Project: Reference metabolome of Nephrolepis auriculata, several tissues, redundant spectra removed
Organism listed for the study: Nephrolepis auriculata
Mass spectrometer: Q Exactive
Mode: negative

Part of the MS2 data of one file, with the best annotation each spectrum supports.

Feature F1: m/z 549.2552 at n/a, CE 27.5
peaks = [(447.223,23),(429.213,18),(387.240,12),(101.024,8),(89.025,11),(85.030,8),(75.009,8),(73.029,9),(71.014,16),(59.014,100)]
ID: The ion is C25H41O13-.
Assigned peaks: 387.240 C20H35O7- (loss of C5H6O6); 101.024 C4H5O3-; 89.025 C3H5O3-; 85.030 C4H5O2-; 75.009 C2H3O3-; 73.029 C3H5O2-; 71.014 C3H3O2-; 59.014 C2H3O2-

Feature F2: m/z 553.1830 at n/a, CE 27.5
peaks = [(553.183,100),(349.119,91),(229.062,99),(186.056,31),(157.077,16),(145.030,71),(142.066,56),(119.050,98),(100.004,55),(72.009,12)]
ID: Ion C28H29N2O10-, likely [M-H]- of C28H30N2O10; structure open. Class: Carboxylic acids and derivatives.
Assigned peaks: 553.183 precursor; 229.062 C12H9N2O3-; 186.056 C11H8NO2-; 157.077 C10H9N2-; 145.030 C9H5O2-; 142.066 C10H8N-; 119.050 C8H7O-; 100.004 C3H2NO3-; 72.009 C2H2NO2-

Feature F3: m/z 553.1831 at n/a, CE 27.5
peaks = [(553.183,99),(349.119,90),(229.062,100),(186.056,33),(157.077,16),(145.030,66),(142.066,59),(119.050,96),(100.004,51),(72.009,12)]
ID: Ion C28H29N2O10-, likely [M-H]- of C28H30N2O10; structure open. Class: Carboxylic acids and derivatives.
Assigned peaks: 553.183 precursor; 229.062 C12H9N2O3-; 186.056 C11H8NO2-; 157.077 C10H9N2-; 145.030 C9H5O2-; 142.066 C10H8N-; 119.050 C8H7O-; 100.004 C3H2NO3-; 72.009 C2H2NO2-

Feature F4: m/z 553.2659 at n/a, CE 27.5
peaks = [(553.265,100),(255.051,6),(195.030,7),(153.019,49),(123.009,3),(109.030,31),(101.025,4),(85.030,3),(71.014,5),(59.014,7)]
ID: The ion is C28H41O11-.
Assigned peaks: 553.265 precursor; 255.051 C11H11O7-; 195.030 C9H7O5-; 153.019 C7H5O4-; 109.030 C6H5O2-; 101.025 C4H5O3-; 85.030 C4H5O2-; 71.014 C3H3O2-; 59.014 C2H3O2-

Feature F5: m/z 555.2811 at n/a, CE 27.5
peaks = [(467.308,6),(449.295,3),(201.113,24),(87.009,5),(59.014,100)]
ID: The ion is C28H43O11-.
Assigned peaks: 201.113 C10H17O4-; 87.009 C3H3O3-; 59.014 C2H3O2-

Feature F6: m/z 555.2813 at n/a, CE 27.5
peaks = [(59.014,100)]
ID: The ion is C28H43O11-.
Assigned peaks: 59.014 C2H3O2-

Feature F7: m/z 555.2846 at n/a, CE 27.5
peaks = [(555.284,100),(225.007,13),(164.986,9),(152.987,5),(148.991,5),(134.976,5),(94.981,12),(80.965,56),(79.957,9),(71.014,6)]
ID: The ion is C25H47O11S-.
Assigned peaks: 555.284 precursor; 225.007 C6H9O7S-; 164.986 C4H5O5S-; 152.987 C3H5O5S-; 148.991 C4H5O4S-; 134.976 C3H3O4S-; 94.981 CH3O3S-; 80.965 HO3S-; 71.014 C3H3O2-

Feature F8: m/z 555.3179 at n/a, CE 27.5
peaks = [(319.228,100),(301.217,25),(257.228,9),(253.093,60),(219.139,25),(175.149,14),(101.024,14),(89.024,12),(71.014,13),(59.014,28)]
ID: The ion is C29H47O10-.
Assigned peaks: 319.228 C20H31O3-; 301.217 C20H29O2-; 257.228 C19H29-; 253.093 C9H17O8-; 219.139 C14H19O2-; 175.149 C13H19-; 101.024 C4H5O3-; 89.024 C3H5O3-; 71.014 C3H3O2-; 59.014 C2H3O2-

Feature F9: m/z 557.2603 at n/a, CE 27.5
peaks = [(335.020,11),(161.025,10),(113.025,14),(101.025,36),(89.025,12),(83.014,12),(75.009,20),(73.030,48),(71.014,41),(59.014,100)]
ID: Ion C27H41O12-, likely [M-H]- of C27H42O12; structure open.
Assigned peaks: 161.025 C9H5O3-; 113.025 C5H5O3-; 101.025 C4H5O3-; 89.025 C3H5O3-; 83.014 C4H3O2-; 75.009 C2H3O3-; 73.030 C3H5O2-; 71.014 C3H3O2-; 59.014 C2H3O2-

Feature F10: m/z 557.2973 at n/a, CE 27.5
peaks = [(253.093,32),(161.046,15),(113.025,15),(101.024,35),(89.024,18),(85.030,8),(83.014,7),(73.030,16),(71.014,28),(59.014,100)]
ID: Ion C28H45O11-, likely [M-H]- of C28H46O11; structure open. Class: Prenol lipids.
Assigned peaks: 253.093 C9H17O8-; 161.046 C6H9O5-; 113.025 C5H5O3-; 101.024 C4H5O3-; 89.024 C3H5O3-; 85.030 C4H5O2-; 83.014 C4H3O2-; 73.030 C3H5O2-; 71.014 C3H3O2-; 59.014 C2H3O2-

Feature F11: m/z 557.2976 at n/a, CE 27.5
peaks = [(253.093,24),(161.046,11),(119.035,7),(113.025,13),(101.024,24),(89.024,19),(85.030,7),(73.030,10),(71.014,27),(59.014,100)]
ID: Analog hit: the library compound | C=C1C(OC2OC(CO)C(O)C(O)C2O)CC2C(C)(C)C(O)CCC2(C)C1CCC(C)=CCOC(=O)CC(=O)O | [M-H]- | delta -12.0000 | -C. Likely C28H46O11, observed as [M-H]-. The scaffold is a hypothesis.
Assigned peaks: 161.046 C6H9O5-; 119.035 C4H7O4-; 113.025 C5H5O3-; 101.024 C4H5O3-; 89.024 C3H5O3-; 85.030 C4H5O2-; 73.030 C3H5O2-; 71.014 C3H3O2-; 59.014 C2H3O2-

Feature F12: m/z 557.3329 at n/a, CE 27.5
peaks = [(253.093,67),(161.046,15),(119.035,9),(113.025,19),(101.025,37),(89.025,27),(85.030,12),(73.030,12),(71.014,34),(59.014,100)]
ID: Ion formula probably C29H49O10-.
Assigned peaks: 253.093 C9H17O8-; 161.046 C6H9O5-; 119.035 C4H7O4-; 113.025 C5H5O3-; 101.025 C4H5O3-; 89.025 C3H5O3-; 85.030 C4H5O2-; 73.030 C3H5O2-; 71.014 C3H3O2-; 59.014 C2H3O2-

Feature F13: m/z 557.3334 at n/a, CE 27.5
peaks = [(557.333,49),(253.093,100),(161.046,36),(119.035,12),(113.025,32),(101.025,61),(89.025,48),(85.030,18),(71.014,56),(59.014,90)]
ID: Ion formula probably C29H49O10-.
Assigned peaks: 557.333 precursor; 253.093 C9H17O8-; 161.046 C6H9O5-; 119.035 C4H7O4-; 113.025 C5H5O3-; 101.025 C4H5O3-; 89.025 C3H5O3-; 85.030 C4H5O2-; 71.014 C3H3O2-; 59.014 C2H3O2-

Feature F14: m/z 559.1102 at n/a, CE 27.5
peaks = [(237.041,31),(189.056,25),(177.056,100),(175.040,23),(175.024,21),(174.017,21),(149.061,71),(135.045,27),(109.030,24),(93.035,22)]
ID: Ion formula probably C26H23O14-.
Assigned peaks: 237.041 C11H9O6-; 189.056 C11H9O3-; 177.056 C10H9O3-; 175.040 C10H7O3-; 174.017 C6H6O6-•; 149.061 C9H9O2-; 135.045 C8H7O2-; 109.030 C6H5O2-; 93.035 C6H5O-

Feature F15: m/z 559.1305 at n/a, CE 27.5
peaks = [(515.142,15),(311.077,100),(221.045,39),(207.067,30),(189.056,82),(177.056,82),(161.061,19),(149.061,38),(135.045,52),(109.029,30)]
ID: Ion C23H27O16-, likely [M-H]- of C23H28O16; structure open.
Assigned peaks: 515.142 C22H27O14- (loss of CO2); 311.077 C14H15O8-; 207.067 C11H11O4-; 189.056 C11H9O3-; 177.056 C10H9O3-; 161.061 C10H9O2-; 149.061 C9H9O2-; 135.045 C8H7O2-; 109.029 C6H5O2-

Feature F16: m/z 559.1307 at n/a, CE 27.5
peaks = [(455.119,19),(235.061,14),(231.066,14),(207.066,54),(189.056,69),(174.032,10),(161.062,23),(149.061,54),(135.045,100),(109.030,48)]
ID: Ion C23H27O16-, likely [M-H]- of C23H28O16; structure open.
Assigned peaks: 235.061 C12H11O5-; 207.066 C11H11O4-; 189.056 C11H9O3-; 174.032 C10H6O3-•; 161.062 C10H9O2-; 149.061 C9H9O2-; 135.045 C8H7O2-; 109.030 C6H5O2-

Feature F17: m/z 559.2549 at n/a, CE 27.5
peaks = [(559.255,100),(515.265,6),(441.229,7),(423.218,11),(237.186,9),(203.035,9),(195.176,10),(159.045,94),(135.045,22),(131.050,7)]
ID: Ion C30H39O10-, likely [M-H]- of C30H40O10; structure open.
Assigned peaks: 559.255 precursor; 515.265 C29H39O8- (loss of CO2); 441.229 C26H33O6- (loss of C4H6O4); 423.218 C26H31O5- (loss of C4H8O5); 237.186 C15H25O2-; 203.035 C11H7O4-; 195.176 C13H23O-; 159.045 C10H7O2-; 135.045 C8H7O2-; 131.050 C9H7O-

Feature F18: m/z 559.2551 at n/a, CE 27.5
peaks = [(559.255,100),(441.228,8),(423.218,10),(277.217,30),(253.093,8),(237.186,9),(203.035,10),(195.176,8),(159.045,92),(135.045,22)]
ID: Ion C30H39O10-, likely [M-H]- of C30H40O10; structure open.
Assigned peaks: 559.255 precursor; 423.218 C26H31O5- (loss of C4H8O5); 277.217 C18H29O2-; 253.093 C9H17O8-; 237.186 C15H25O2-; 203.035 C11H7O4-; 195.176 C13H23O-; 159.045 C10H7O2-; 135.045 C8H7O2-

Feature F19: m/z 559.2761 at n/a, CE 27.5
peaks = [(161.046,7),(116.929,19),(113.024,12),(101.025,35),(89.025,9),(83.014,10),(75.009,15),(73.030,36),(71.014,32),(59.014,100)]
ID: The ion is C27H43O12-.
Assigned peaks: 161.046 C6H9O5-; 113.024 C5H5O3-; 101.025 C4H5O3-; 89.025 C3H5O3-; 83.014 C4H3O2-; 75.009 C2H3O3-; 73.030 C3H5O2-; 71.014 C3H3O2-; 59.014 C2H3O2-

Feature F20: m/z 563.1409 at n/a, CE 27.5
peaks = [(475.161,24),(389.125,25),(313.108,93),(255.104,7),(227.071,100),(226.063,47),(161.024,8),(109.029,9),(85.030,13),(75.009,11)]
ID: Ion C26H27O14-, likely [M-H]- of C26H28O14; structure open.
Assigned peaks: 389.125 C20H21O8- (loss of C6H6O6); 313.108 C18H17O5-; 255.104 C16H15O3-; 227.071 C14H11O3-; 226.063 C14H10O3-•; 161.024 C9H5O3-; 109.029 C6H5O2-; 85.030 C4H5O2-; 75.009 C2H3O3-

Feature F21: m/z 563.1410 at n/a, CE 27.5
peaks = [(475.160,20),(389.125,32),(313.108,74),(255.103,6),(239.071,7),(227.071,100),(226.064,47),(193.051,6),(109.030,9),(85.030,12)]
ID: Ion C26H27O14-, likely [M-H]- of C26H28O14; structure open.
Assigned peaks: 389.125 C20H21O8- (loss of C6H6O6); 313.108 C18H17O5-; 255.103 C16H15O3-; 239.071 C15H11O3-; 227.071 C14H11O3-; 226.064 C14H10O3-•; 193.051 C10H9O4-; 109.030 C6H5O2-; 85.030 C4H5O2-

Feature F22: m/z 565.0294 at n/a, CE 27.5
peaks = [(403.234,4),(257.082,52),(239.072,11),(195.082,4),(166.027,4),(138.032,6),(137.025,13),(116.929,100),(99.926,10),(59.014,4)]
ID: Unknown.

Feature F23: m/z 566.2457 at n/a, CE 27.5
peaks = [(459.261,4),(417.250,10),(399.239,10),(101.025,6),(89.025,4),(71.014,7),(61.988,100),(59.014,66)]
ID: Ion formula probably C24H40NO14-.
Assigned peaks: 459.261 C23H39O9- (loss of CHNO5); 417.250 C21H37O8- (loss of C3H3NO6); 399.239 C21H35O7- (loss of C3H5NO7); 101.025 C4H5O3-; 71.014 C3H3O2-; 59.014 C2H3O2-

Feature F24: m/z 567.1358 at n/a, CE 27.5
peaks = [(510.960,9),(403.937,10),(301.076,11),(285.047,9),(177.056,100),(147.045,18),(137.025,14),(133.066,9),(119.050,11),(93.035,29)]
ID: Ion formula probably C25H27O15-.
Assigned peaks: 285.047 C8H13O11-; 177.056 C10H9O3-; 147.045 C9H7O2-; 137.025 C7H5O3-; 133.066 C9H9O-; 119.050 C8H7O-; 93.035 C6H5O-

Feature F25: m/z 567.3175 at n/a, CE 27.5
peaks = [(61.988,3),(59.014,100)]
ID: The ion is C30H47O10-. Class: Prenol lipids.
Assigned peaks: 59.014 C2H3O2-
Structure candidates for C30H48O10 [M-H]-, most likely first: 15,16-Di-O-acetyldarutoside, CC(=O)OCC(OC(C)=O)C1(C)C=C2CCC3C(C)(C)C(OC4OC(CO)C(O)C(O)C4O)CCC3(C)C2CC1: 21%; something else: 79%

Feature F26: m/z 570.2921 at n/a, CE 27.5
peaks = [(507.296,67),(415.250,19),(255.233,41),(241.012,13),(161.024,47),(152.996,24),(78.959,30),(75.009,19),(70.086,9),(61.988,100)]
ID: Not annotated.

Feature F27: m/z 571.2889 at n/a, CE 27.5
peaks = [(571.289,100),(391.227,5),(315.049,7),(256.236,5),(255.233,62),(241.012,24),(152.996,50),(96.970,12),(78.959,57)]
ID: lysophosphatidylinositol; LPI 16:0; C25H49O12P; [M-H]-. Branching and the place of the chain on the backbone are not determined.
Assigned peaks: 571.289 precursor; 391.227 C19H36O6P- (loss of C6H12O6); 315.049 C9H16O10P-; 255.233 C16H31O2-; 241.012 C6H10O8P-; 152.996 C3H6O5P-; 96.970 H2O4P-; 78.959 O3P-

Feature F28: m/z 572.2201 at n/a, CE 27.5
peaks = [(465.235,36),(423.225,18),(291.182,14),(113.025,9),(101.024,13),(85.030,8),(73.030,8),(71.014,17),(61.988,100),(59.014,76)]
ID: The ion is best explained as C22H38NO16-.
Assigned peaks: 465.235 C21H37O11- (loss of CHNO5); 423.225 C19H35O10- (loss of C3H3NO6); 291.182 C14H27O6-; 113.025 C5H5O3-; 101.024 C4H5O3-; 85.030 C4H5O2-; 73.030 C3H5O2-; 71.014 C3H3O2-; 59.014 C2H3O2-

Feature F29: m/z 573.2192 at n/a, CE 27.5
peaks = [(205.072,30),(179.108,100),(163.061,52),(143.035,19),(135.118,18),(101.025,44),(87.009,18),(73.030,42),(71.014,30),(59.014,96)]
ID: Ion C26H37O14-, likely [M-H]- of C26H38O14; structure open.
Assigned peaks: 205.072 C8H13O6-; 179.108 C11H15O2-; 163.061 C6H11O5-; 143.035 C6H7O4-; 135.118 C10H15-; 101.025 C4H5O3-; 87.009 C3H3O3-; 73.030 C3H5O2-; 71.014 C3H3O2-; 59.014 C2H3O2-

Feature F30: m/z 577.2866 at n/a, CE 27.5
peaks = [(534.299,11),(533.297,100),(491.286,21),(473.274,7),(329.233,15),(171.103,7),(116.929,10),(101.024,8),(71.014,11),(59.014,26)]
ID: Ion C27H45O13-, likely [M-H]- of C27H46O13; structure open.
Assigned peaks: 533.297 C26H45O11- (loss of CO2); 491.286 C24H43O10- (loss of C3H2O3); 171.103 C9H15O3-; 101.024 C4H5O3-; 71.014 C3H3O2-; 59.014 C2H3O2-
